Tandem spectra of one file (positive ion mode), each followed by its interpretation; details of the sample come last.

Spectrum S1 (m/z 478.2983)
mz 75.0263; height 999; ion C3H7S+ / mz 92.0529; height 153; ion C3H10NS+ / mz 119.0854; height 58; ion C9H11+ / mz 157.1012; height 53; ion C12H13+ / mz 197.1324; height 62; ion C15H17+ / mz 199.1476; height 52; ion C15H19+ / mz 209.1321; height 77; ion C16H17+ / mz 243.1377; height 102 / mz 333.2223; height 78; ion C24H29O+ (C3H15NO3S lost) / mz 351.2300; height 107 / mz 369.2430; height 78 / mz 442.2763; height 53; ion C27H40NO2S+ (2 H2O lost) / mz 460.2871; height 371; ion C27H42NO3S+ (H2O lost) / mz 478.2978; height 497; ion C27H44NO4S+ precursor
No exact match. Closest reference: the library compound, CSCCNC1CCC2(C)C(C1)CC(O)C1C2CC(O)C2(C)C(C(C)CCC(=O)O)CCC12 ([M+H]+ 482.3299), shifted by -4.0313 (-H4). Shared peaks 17, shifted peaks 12. Ion C27H44NO4S+, neutral C27H43NO4S. Suggests four fewer hydrogens (two more double bonds or rings). The formula is firmer than the structure. Retention time: 358 s.

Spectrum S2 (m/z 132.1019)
mz 69.0700; height 35 / mz 86.0963; height 999; ion C5H12N+ (CH2O2 lost) / mz 88.0042; height 288 / mz 89.0019; height 148 / mz 97.0095; height 314 / mz 98.0072; height 188 / mz 106.0149; height 33 / mz 115.9640; height 79 / mz 117.9596; height 30
Ion C6H14NO2+, likely [M+H]+ of C6H13NO2; structure open. Class: Carboxylic acids and derivatives. Retention time: 358 s.
Possible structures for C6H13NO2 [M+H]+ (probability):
Leucine, CC(C)CC(N)C(=O)O: 0.13
Isoleucine, CCC(C)C(N)C(=O)O: 0.06
Norleucine, CCCCC(N)C(=O)O: 0.04
something else: 0.77

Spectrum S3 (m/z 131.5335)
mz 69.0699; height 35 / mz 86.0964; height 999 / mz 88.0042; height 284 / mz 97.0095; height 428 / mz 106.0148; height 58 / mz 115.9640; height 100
Not annotated. Retention time: 359 s.

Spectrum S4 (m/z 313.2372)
mz 55.0545; height 180; ion C4H7+ / mz 67.0543; height 273; ion C5H7+ / mz 69.0700; height 137; ion C5H9+ / mz 71.0855; height 411; ion C5H11+ / mz 79.0542; height 146; ion C6H7+ / mz 81.0699; height 269; ion C6H9+ / mz 93.0699; height 238; ion C7H9+ / mz 95.0855; height 154; ion C7H11+ / mz 99.0805; height 332; ion C6H11O+ / mz 109.1012; height 223; ion C8H13+ / mz 141.1274; height 442; ion C9H17O+ (C9H16O3 lost) / mz 169.1227; height 161 / mz 277.2158; height 454; ion C18H29O2+ (2 H2O lost) / mz 295.2267; height 999; ion C18H31O3+ (H2O lost)
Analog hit: 8-hydroxy-8-(3-octyloxiran-2-yl)octanoic acid | CCCCCCCCC1OC1C(O)CCCCCCC(=O)O | [M+H-H2O]+ | delta +15.9949 | +O. 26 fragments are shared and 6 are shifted. Ion formula C18H33O4+. The link is tentative. Retention time: 360 s.

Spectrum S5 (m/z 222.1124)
mz 58.0653; height 478; ion C3H8N+ (C9H8O3 lost) / mz 59.0731; height 93 / mz 107.0490; height 108; ion C7H7O+ (C5H9NO2 lost) / mz 109.8747; height 53 / mz 118.0414; height 125; ion C8H6O+• / mz 119.0491; height 503; ion C8H7O+ (C4H9NO2 lost) / mz 135.0439; height 284; ion C8H7O2+ (C4H9NO lost) / mz 163.0389; height 178; ion C9H7O3+ (C3H9N lost) / mz 176.9062; height 46 / mz 178.1227; height 315; ion C11H16NO+ (CO2 lost) / mz 222.1121; height 999; ion C12H16NO3+ precursor
Composition C12H16NO3+; not identified further. Retention time: 360 s.

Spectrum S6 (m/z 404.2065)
mz 69.0336; height 128; ion C4H5O+ / mz 83.0491; height 46; ion C5H7O+ / mz 85.0283; height 61; ion C4H5O2+ / mz 91.0540; height 46; ion C7H7+ / mz 93.0698; height 178; ion C7H9+ / mz 105.0699; height 999; ion C8H9+ / mz 119.0492; height 48; ion C8H7O+ / mz 121.0647; height 432; ion C8H9O+ / mz 129.0549; height 54; ion C6H9O3+ / mz 147.0650; height 63; ion C6H11O4+ / mz 267.1244; height 39
Ion C22H30NO6+, likely [M+NH4]+ of C22H26O6; structure open. Retention time: 361 s.
Possible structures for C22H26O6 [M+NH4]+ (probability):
Cc1ccc(C2OC3COC(c4ccc(C)cc4)OC3C(C(O)CO)O2)cc1: 0.47
Cc1ccc(C2OCC(C(O)C(O)C3COC(c4ccc(C)cc4)O3)O2)cc1: 0.09
Cc1ccccc1C1OC2COC(c3ccccc3C)OC2C(C(O)CO)O1: 0.04
Cc1ccc(C2OCC(C3OC(c4ccc(C)cc4)OC3C(O)CO)O2)cc1: 0.03
something else: 0.37

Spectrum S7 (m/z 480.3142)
mz 75.0263; height 999; ion C3H7S+ / mz 92.0528; height 164; ion C3H10NS+ / mz 145.1012; height 136; ion C11H13+ / mz 157.1015; height 101; ion C12H13+ / mz 183.1169; height 86; ion C14H15+ / mz 197.1328; height 136; ion C15H17+ / mz 199.1479; height 92; ion C15H19+ / mz 243.1379; height 163; ion C16H19O2+ / mz 307.2419; height 164 / mz 335.2367; height 127; ion C24H31O+ (C3H15NO3S lost) / mz 353.2471; height 160; ion C24H33O2+ (C3H13NO2S lost) / mz 444.2934; height 101; ion C27H42NO2S+ (2 H2O lost) / mz 462.3041; height 158; ion C27H44NO3S+ (H2O lost) / mz 480.3140; height 851; ion C27H46NO4S+ precursor
Level 3: related to the [M+H]+ ion of a known compound, CSCCNC1CCC2(C)C(C1)CC(O)C1C2CC(O)C2(C)C(C(C)CCC(=O)O)CCC12, with -H2 (-2.0157 Da). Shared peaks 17, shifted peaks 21. Ion C27H46NO4S+, neutral C27H45NO4S. Probably two fewer hydrogens (one more ring or double bond); the site is not known. The formula is firmer than the structure. Retention time: 361 s.

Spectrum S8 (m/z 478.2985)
mz 75.0263; height 900; ion C3H7S+ / mz 92.0529; height 175; ion C3H10NS+ / mz 107.0855; height 65; ion C8H11+ / mz 145.1010; height 59; ion C11H13+ / mz 197.1325; height 81; ion C15H17+ / mz 199.1482; height 72; ion C15H19+ / mz 209.1326; height 56; ion C16H17+ / mz 243.1381; height 229 / mz 333.2204; height 76; ion C24H29O+ (C3H15NO3S lost) / mz 351.2303; height 94 / mz 369.2416; height 86 / mz 430.2960; height 54 / mz 460.2878; height 92; ion C27H42NO3S+ (H2O lost) / mz 478.2985; height 999; ion C27H44NO4S+ precursor
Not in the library, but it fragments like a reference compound (CSCCNC1CCC2(C)C(C1)CC(O)C1C2CC(O)C2(C)C(C(C)CCC(=O)O)CCC12) offset by -4.0313 = -H4. 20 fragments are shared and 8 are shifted. So [M+H]+ of C27H43NO4S. The link is tentative. Retention time: 361 s.

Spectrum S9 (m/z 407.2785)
mz 67.0543; height 205; ion C5H7+ / mz 81.0700; height 364; ion C6H9+ / mz 93.0701; height 500; ion C7H9+ / mz 95.0856; height 512; ion C7H11+ / mz 105.0704; height 300; ion C8H9+ / mz 107.0855; height 338; ion C8H11+ / mz 109.1013; height 195; ion C8H13+ / mz 119.0856; height 224; ion C9H11+ / mz 147.1172; height 198; ion C11H15+ / mz 335.2358; height 308; ion C24H31O+ (H8O4 lost) / mz 353.2471; height 949; ion C24H33O2+ (3 H2O lost) / mz 371.2565; height 405 / mz 389.2688; height 248; ion C24H37O4+ (H2O lost) / mz 407.2787; height 999; ion C24H39O5+ precursor
Ion C24H39O5+, likely [M+H]+ of C24H38O5; structure open. Retention time: 362 s.
Possible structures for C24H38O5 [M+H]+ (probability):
CC(CCC(=O)O)C1CCC2C3C(=O)C(O)C4CC(O)CCC4(C)C3CCC12C: 0.14
3alpha,12beta-Dihydroxy-11-oxo-5beta-cholan-24-oic Acid, CC(CCC(=O)O)C1CCC2C3CCC4CC(O)CCC4(C)C3C(=O)C(O)C12C: 0.06
7-Ketodeoxycholic acid, CC(CCC(=O)O)C1CCC2C3C(=O)CC4CC(O)CCC4(C)C3CC(O)C12C: 0.04
CC(CCC(=O)O)C1CCC2C3CCC4CC(O)CCC4(C)C3CC(=O)OC12C: 0.04
something else: 0.72

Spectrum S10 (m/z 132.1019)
mz 69.0699; height 33 / mz 86.0964; height 999; ion C5H12N+ (CH2O2 lost) / mz 88.0042; height 273 / mz 89.0019; height 152 / mz 97.0095; height 308 / mz 98.0072; height 192 / mz 115.9641; height 86 / mz 117.9596; height 38
Ion C6H14NO2+, likely [M+H]+ of C6H13NO2; structure open. Class: Carboxylic acids and derivatives. Retention time: 362 s.
Possible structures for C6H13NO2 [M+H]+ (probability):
Leucine, CC(C)CC(N)C(=O)O: 0.13
Isoleucine, CCC(C)C(N)C(=O)O: 0.06
Norleucine, CCCCC(N)C(=O)O: 0.04
something else: 0.77

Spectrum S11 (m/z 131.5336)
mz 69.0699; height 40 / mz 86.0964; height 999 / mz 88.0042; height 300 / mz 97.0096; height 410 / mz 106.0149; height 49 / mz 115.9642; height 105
Not annotated. Retention time: 363 s.

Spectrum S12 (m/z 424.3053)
mz 79.0541; height 58; ion C6H7+ / mz 81.0699; height 59; ion C6H9+ / mz 95.0856; height 72; ion C7H11+ / mz 105.0700; height 59; ion C8H9+ / mz 107.0857; height 54; ion C8H11+ / mz 119.0856; height 64; ion C9H11+ / mz 145.1009; height 70; ion C11H13+ / mz 157.1010; height 67; ion C12H13+ / mz 159.1166; height 69; ion C12H15+ / mz 211.1485; height 72; ion C16H19+ / mz 335.2364; height 127; ion C24H31O+ (H11NO4 lost) / mz 353.2469; height 313; ion C24H33O2+ (H9NO3 lost) / mz 371.2577; height 999; ion C24H35O3+ (2 H2O + NH3 lost) / mz 424.3046; height 182; ion C24H42NO5+ precursor
Level 2: 3-Dehydrocholic acid | C24H38O5 | [M+NH4]+ | CC(CCC(=O)O)C1CCC2C3C(O)CC4CC(=O)CCC4(C)C3CC(O)C12C. Retention time: 364 s.

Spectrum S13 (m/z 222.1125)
mz 58.0653; height 486; ion C3H8N+ (C9H8O3 lost) / mz 59.0731; height 76 / mz 62.8941; height 47 / mz 107.0490; height 65; ion C7H7O+ (C5H9NO2 lost) / mz 118.0413; height 170; ion C8H6O+• / mz 119.0490; height 550; ion C8H7O+ (C4H9NO2 lost) / mz 135.0441; height 439; ion C8H7O2+ (C4H9NO lost) / mz 163.0390; height 227; ion C9H7O3+ (C3H9N lost) / mz 178.1228; height 408; ion C11H16NO+ (CO2 lost) / mz 222.1119; height 999; ion C12H16NO3+ precursor
Composition C12H16NO3+; not identified further. Retention time: 364 s.

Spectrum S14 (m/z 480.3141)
mz 75.0263; height 999; ion C3H7S+ / mz 81.0700; height 42; ion C6H9+ / mz 85.0647; height 52 / mz 92.0528; height 203; ion C3H10NS+ / mz 107.0857; height 47; ion C8H11+ / mz 119.0857; height 46; ion C9H11+ / mz 145.1012; height 52; ion C11H13+ / mz 243.1378; height 43; ion C16H19O2+ / mz 335.2365; height 67; ion C24H31O+ (C3H15NO3S lost) / mz 353.2474; height 49; ion C24H33O2+ (C3H13NO2S lost) / mz 426.2841; height 45 / mz 444.2925; height 118; ion C27H42NO2S+ (2 H2O lost) / mz 462.3036; height 165; ion C27H44NO3S+ (H2O lost) / mz 480.3141; height 310; ion C27H46NO4S+ precursor
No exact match. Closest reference: a known compound, CSCCNC1CCC2(C)C(C1)CC(O)C1C2CC(O)C2(C)C(C(C)CCC(=O)O)CCC12 ([M+H]+ 482.3299), shifted by -2.0157 (-H2). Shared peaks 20, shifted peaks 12. Likely C27H45NO4S, observed as [M+H]+. Probably two fewer hydrogens (one more ring or double bond); the site is not known. The formula is firmer than the structure. Retention time: 364 s.

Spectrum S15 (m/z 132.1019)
mz 69.0698; height 36 / mz 86.0964; height 999; ion C5H12N+ (CH2O2 lost) / mz 88.0042; height 294 / mz 89.0019; height 136 / mz 97.0096; height 310 / mz 98.0073; height 167 / mz 115.9641; height 73 / mz 116.9719; height 30 / mz 117.9596; height 41
Ion C6H14NO2+, likely [M+H]+ of C6H13NO2; structure open. Class: Carboxylic acids and derivatives. Retention time: 366 s.
Possible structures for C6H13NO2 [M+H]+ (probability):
Leucine, CC(C)CC(N)C(=O)O: 0.13
Isoleucine, CCC(C)C(N)C(=O)O: 0.06
Norleucine, CCCCC(N)C(=O)O: 0.04
something else: 0.77

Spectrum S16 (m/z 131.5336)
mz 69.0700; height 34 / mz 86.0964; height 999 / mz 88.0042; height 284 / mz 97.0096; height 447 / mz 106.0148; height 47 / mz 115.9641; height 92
Unassigned. Retention time: 366 s.

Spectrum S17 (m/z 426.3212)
mz 81.0699; height 89; ion C6H9+ / mz 95.0856; height 84; ion C7H11+ / mz 105.0699; height 108; ion C8H9+ / mz 107.0856; height 105; ion C8H11+ / mz 119.0857; height 103; ion C9H11+ / mz 133.1010; height 76; ion C10H13+ / mz 145.1016; height 109; ion C11H13+ / mz 147.1168; height 85; ion C11H15+ / mz 159.1170; height 111; ion C12H15+ / mz 185.1327; height 60; ion C14H17+ / mz 199.1480; height 83; ion C15H19+ / mz 213.1638; height 95; ion C16H21+ / mz 355.2628; height 999; ion C24H35O2+ (H9NO3 lost) / mz 373.2735; height 479; ion C24H37O3+ (2 H2O + NH3 lost)
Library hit: cholic acid; C24H40O5; [M+NH4]+; CC(CCC(=O)O)C1CCC2C3C(O)CC4CC(O)CCC4(C)C3CC(O)C12C. (Lipids and lipid-like molecules / Steroids and steroid derivatives). Retention time: 367 s.

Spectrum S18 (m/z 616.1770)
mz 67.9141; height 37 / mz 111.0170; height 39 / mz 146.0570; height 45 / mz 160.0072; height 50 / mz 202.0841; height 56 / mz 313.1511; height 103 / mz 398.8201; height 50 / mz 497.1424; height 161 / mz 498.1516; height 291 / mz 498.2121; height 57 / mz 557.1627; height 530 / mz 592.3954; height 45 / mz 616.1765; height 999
Unknown. Retention time: 367 s.

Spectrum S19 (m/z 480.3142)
mz 75.0263; height 999; ion C3H7S+ / mz 85.0648; height 36 / mz 92.0528; height 232; ion C3H10NS+ / mz 335.2382; height 36 / mz 353.2480; height 31 / mz 414.3004; height 49; ion C26H40NO3+ (CH6OS lost) / mz 432.3114; height 34 / mz 444.2926; height 74; ion C27H42NO2S+ (2 H2O lost) / mz 462.3028; height 217; ion C27H44NO3S+ (H2O lost) / mz 480.3132; height 114; ion C27H46NO4S+ precursor
Composition C27H46NO4S+; not identified further. Retention time: 368 s.

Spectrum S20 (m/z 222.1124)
mz 54.9473; height 44 / mz 58.0653; height 579; ion C3H8N+ (C9H8O3 lost) / mz 59.0730; height 52 / mz 107.0492; height 140; ion C7H7O+ (C5H9NO2 lost) / mz 118.0413; height 213; ion C8H6O+• / mz 119.0494; height 523; ion C8H7O+ (C4H9NO2 lost) / mz 135.0441; height 382; ion C8H7O2+ (C4H9NO lost) / mz 157.9313; height 64 / mz 163.0387; height 197; ion C9H7O3+ (C3H9N lost) / mz 175.9632; height 61 / mz 178.1231; height 303; ion C11H16NO+ (CO2 lost) / mz 222.1125; height 999; ion C12H16NO3+ precursor
Composition C12H16NO3+; not identified further. Retention time: 369 s.

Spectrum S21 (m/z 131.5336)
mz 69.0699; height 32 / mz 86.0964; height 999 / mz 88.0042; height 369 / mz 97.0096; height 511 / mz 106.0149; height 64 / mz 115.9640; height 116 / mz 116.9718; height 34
Unassigned. Retention time: 370 s.

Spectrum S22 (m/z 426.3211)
mz 81.0701; height 84; ion C6H9+ / mz 93.0699; height 97; ion C7H9+ / mz 95.0858; height 74; ion C7H11+ / mz 101.0601; height 73; ion C5H9O2+ / mz 105.0702; height 72; ion C8H9+ / mz 107.0857; height 121; ion C8H11+ / mz 119.0857; height 87; ion C9H11+ / mz 133.1019; height 65; ion C10H13+ / mz 145.1016; height 79; ion C11H13+ / mz 159.1172; height 89; ion C12H15+ / mz 213.1642; height 101; ion C16H21+ / mz 337.2514; height 94; ion C24H33O+ (H11NO4 lost) / mz 355.2629; height 999; ion C24H35O2+ (H9NO3 lost) / mz 373.2735; height 551; ion C24H37O3+ (2 H2O + NH3 lost)
[M+NH4]+ of cholic acid (C24H40O5); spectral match. CC(CCC(=O)O)C1CCC2C3C(O)CC4CC(O)CCC4(C)C3CC(O)C12C Isomers are not excluded. Class: Steroids and steroid derivatives. Retention time: 371 s.

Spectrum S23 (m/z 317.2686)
mz 55.0545; height 651; ion C4H7+ / mz 67.0543; height 405; ion C5H7+ / mz 69.0699; height 999; ion C5H9+ / mz 81.0698; height 717; ion C6H9+ / mz 83.0855; height 777; ion C6H11+ / mz 93.0699; height 263 / mz 95.0855; height 680; ion C7H11+ / mz 97.1012; height 770; ion C7H13+ / mz 107.0856; height 241 / mz 109.1013; height 338; ion C8H13+ / mz 111.1169; height 318 / mz 245.2261; height 365 / mz 263.2366; height 556; ion C18H31O+ (3 H2O lost) / mz 281.2470; height 453
Level 3: C18H36O4 | [M+H]+ | 9,10-Dihydroxystearic acid or isomer | C(CCCCCC(O)C(O)CCCCCCCC)CC(=O)O Shorthand FA 18:0;O2. The spectrum does not place double bonds or branches. Retention time: 372 s.

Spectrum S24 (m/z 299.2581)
mz 55.0545; height 718; ion C4H7+ / mz 57.0702; height 208; ion C4H9+ / mz 67.0543; height 433; ion C5H7+ / mz 69.0699; height 999; ion C5H9+ / mz 81.0699; height 652; ion C6H9+ / mz 83.0855; height 706; ion C6H11+ / mz 93.0699; height 256; ion C7H9+ / mz 95.0855; height 562; ion C7H11+ / mz 97.1012; height 666; ion C7H13+ / mz 109.1013; height 299; ion C8H13+ (C10H22O3 lost) / mz 111.1168; height 243; ion C8H15+ (C10H20O3 lost) / mz 121.1011; height 214; ion C9H13+ (C9H22O3 lost) / mz 245.2263; height 198; ion C18H29+ (3 H2O lost) / mz 263.2366; height 297; ion C18H31O+ (2 H2O lost)
Composition C18H35O3+; not identified further. Retention time: 372 s.

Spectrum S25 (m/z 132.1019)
mz 69.0700; height 35 / mz 86.0964; height 999; ion C5H12N+ (CH2O2 lost) / mz 88.0042; height 239 / mz 89.0019; height 127 / mz 97.0095; height 274 / mz 98.0072; height 160 / mz 115.9641; height 66 / mz 116.9717; height 33 / mz 117.9592; height 45 / mz 132.1018; height 34; ion C6H14NO2+ precursor
Ion C6H14NO2+, likely [M+H]+ of C6H13NO2; structure open. Class: Carboxylic acids and derivatives. Retention time: 374 s.
Possible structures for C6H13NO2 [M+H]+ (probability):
Leucine, CC(C)CC(N)C(=O)O: 0.13
Isoleucine, CCC(C)C(N)C(=O)O: 0.06
Norleucine, CCCCC(N)C(=O)O: 0.04
something else: 0.77

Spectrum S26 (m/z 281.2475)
mz 55.0545; height 811; ion C4H7+ / mz 57.0701; height 256; ion C4H9+ / mz 67.0544; height 450; ion C5H7+ / mz 69.0699; height 999; ion C5H9+ / mz 81.0698; height 681; ion C6H9+ / mz 83.0854; height 718; ion C6H11+ (C12H22O2 lost) / mz 91.0542; height 213; ion C7H7+ (C11H26O2 lost) / mz 95.0856; height 607; ion C7H11+ (C11H22O2 lost) / mz 97.1011; height 537; ion C7H13+ (C11H20O2 lost) / mz 109.1013; height 316; ion C8H13+ (C10H20O2 lost) / mz 119.0492; height 401 / mz 245.2269; height 270; ion C18H29+ (2 H2O lost) / mz 263.2377; height 289; ion C18H31O+ (H2O lost) / mz 281.2447; height 238; ion C18H33O2+ precursor
Composition C18H33O2+; not identified further. Class: Fatty Acyls. Retention time: 375 s.

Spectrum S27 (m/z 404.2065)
mz 69.0335; height 128; ion C4H5O+ / mz 83.0492; height 43; ion C5H7O+ / mz 85.0285; height 39 / mz 91.0542; height 30 / mz 93.0699; height 183; ion C7H9+ / mz 105.0699; height 999; ion C8H9+ / mz 111.0441; height 31 / mz 121.0648; height 394; ion C8H9O+ / mz 129.0548; height 51; ion C6H9O3+ / mz 147.0651; height 61; ion C6H11O4+ / mz 267.1223; height 46; ion C14H19O5+ (C8H11NO lost) / mz 387.1778; height 35
Ion C22H30NO6+, likely [M+NH4]+ of C22H26O6; structure open. Retention time: 375 s.
Possible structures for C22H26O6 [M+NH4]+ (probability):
Cc1ccc(C2OC3COC(c4ccc(C)cc4)OC3C(C(O)CO)O2)cc1: 0.47
Cc1ccc(C2OCC(C(O)C(O)C3COC(c4ccc(C)cc4)O3)O2)cc1: 0.09
Cc1ccccc1C1OC2COC(c3ccccc3C)OC2C(C(O)CO)O1: 0.04
Cc1ccc(C2OCC(C3OC(c4ccc(C)cc4)OC3C(O)CO)O2)cc1: 0.03
something else: 0.37

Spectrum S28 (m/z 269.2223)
mz 67.0543; height 38; ion C5H7+ / mz 81.0698; height 96; ion C6H9+ (C9H20N2O2 lost) / mz 84.0807; height 569; ion C5H10N+ (C10H19NO2 lost) / mz 123.1170; height 49; ion C9H15+ (C6H14N2O2 lost) / mz 129.1023; height 999; ion C6H13N2O+ (C9H16O lost) / mz 269.2222; height 154; ion C15H29N2O2+ precursor
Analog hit: Lys-C9:0 | CCCCCCCCC(=O)NC(CCCCN)C(=O)O | [M+H]+ | delta -18.0106 | -H2O. 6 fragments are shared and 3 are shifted. That gives C15H29N2O2+. Probably water lost: an anhydro form, or an in-source dehydration ion of the same compound; the site is not known. The scaffold is a hypothesis. Retention time: 376 s.

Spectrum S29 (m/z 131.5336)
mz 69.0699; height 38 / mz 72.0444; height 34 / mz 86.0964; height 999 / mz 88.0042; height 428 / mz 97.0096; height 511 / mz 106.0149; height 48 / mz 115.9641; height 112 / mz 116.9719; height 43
No confident match or formula. Retention time: 377 s.

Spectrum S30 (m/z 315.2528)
mz 55.0546; height 154; ion C4H7+ / mz 67.0544; height 126; ion C5H7+ / mz 69.0701; height 331; ion C5H9+ / mz 79.0540; height 104; ion C6H7+ / mz 81.0701; height 195; ion C6H9+ / mz 83.0494; height 104; ion C5H7O+ / mz 93.0700; height 260; ion C7H9+ / mz 95.0853; height 183; ion C7H11+ / mz 97.1015; height 249; ion C7H13+ / mz 121.1014; height 631; ion C9H13+ (C9H22O4 lost) / mz 139.1117; height 606; ion C9H15O+ (C9H20O3 lost) / mz 149.0961; height 94; ion C10H13O+ (C8H22O3 lost) / mz 203.1277; height 999; ion C10H19O4+ (C8H16 lost) / mz 259.1902; height 459; ion C14H27O4+ (C4H8 lost)
Dibutyl sebacate, C18H34O4, [M+H]+, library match (level 2). SMILES CCCCOC(=O)CCCCCCCCC(=O)OCCCC. Retention time: 378 s.

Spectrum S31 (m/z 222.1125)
mz 58.0653; height 572; ion C3H8N+ (C9H8O3 lost) / mz 59.0731; height 100 / mz 82.0498; height 46 / mz 91.0632; height 110 / mz 91.0686; height 106 / mz 92.8744; height 45 / mz 107.0490; height 75; ion C7H7O+ (C5H9NO2 lost) / mz 118.0413; height 151; ion C8H6O+• / mz 119.0493; height 501; ion C8H7O+ (C4H9NO2 lost) / mz 135.0442; height 371; ion C8H7O2+ (C4H9NO lost) / mz 157.9740; height 57 / mz 163.0392; height 215; ion C9H7O3+ (C3H9N lost) / mz 178.1224; height 379; ion C11H16NO+ (CO2 lost) / mz 222.1122; height 999; ion C12H16NO3+ precursor
Composition C12H16NO3+; not identified further. Retention time: 378 s.

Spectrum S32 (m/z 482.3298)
mz 75.0263; height 999; ion C3H7S+ / mz 92.0528; height 213; ion C3H10NS+ / mz 105.0699; height 76; ion C8H9+ / mz 107.0856; height 81; ion C8H11+ / mz 157.1012; height 67; ion C12H13+ / mz 174.0948; height 78; ion C8H16NOS+ / mz 199.1484; height 67; ion C15H19+ / mz 209.1325; height 125; ion C16H17+ / mz 213.1637; height 99; ion C16H21+ / mz 227.1434; height 63; ion C16H19O+ / mz 319.2416; height 113; ion C24H31+ (C3H17NO4S lost) / mz 337.2522; height 199; ion C24H33O+ (C3H15NO3S lost) / mz 428.2978; height 823; ion C27H42NOS+ (3 H2O lost) / mz 446.3082; height 190; ion C27H44NO2S+ (2 H2O lost)
Composition C27H48NO4S+; not identified further. Class: Steroids and steroid derivatives. Retention time: 379 s.

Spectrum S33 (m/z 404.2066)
mz 61.0286; height 42; ion C2H5O2+ / mz 69.0335; height 111; ion C4H5O+ / mz 83.0491; height 55; ion C5H7O+ / mz 91.0542; height 68; ion C7H7+ / mz 91.0705; height 51 / mz 93.0699; height 228; ion C7H9+ / mz 105.0699; height 999; ion C8H9+ / mz 119.0489; height 36 / mz 121.0648; height 479; ion C8H9O+ / mz 147.0651; height 75; ion C6H11O4+ / mz 206.1335; height 40 / mz 267.1227; height 64; ion C14H19O5+ (C8H11NO lost) / mz 345.8251; height 38 / mz 387.1781; height 54
Ion C22H30NO6+, likely [M+NH4]+ of C22H26O6; structure open. Retention time: 379 s.
Possible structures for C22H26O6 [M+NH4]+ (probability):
Cc1ccc(C2OC3COC(c4ccc(C)cc4)OC3C(C(O)CO)O2)cc1: 0.47
Cc1ccc(C2OCC(C(O)C(O)C3COC(c4ccc(C)cc4)O3)O2)cc1: 0.09
Cc1ccccc1C1OC2COC(c3ccccc3C)OC2C(C(O)CO)O1: 0.04
Cc1ccc(C2OCC(C3OC(c4ccc(C)cc4)OC3C(O)CO)O2)cc1: 0.03
something else: 0.37

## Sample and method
Organism: Mus musculus
Mass spectrometer: Q Exactive
Study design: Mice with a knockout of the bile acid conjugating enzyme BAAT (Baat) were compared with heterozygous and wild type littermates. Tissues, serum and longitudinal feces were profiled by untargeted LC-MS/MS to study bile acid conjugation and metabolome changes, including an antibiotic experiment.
Material: cecum
Extract: 70% methanol
Data set: BAAT knockout mouse metabolome
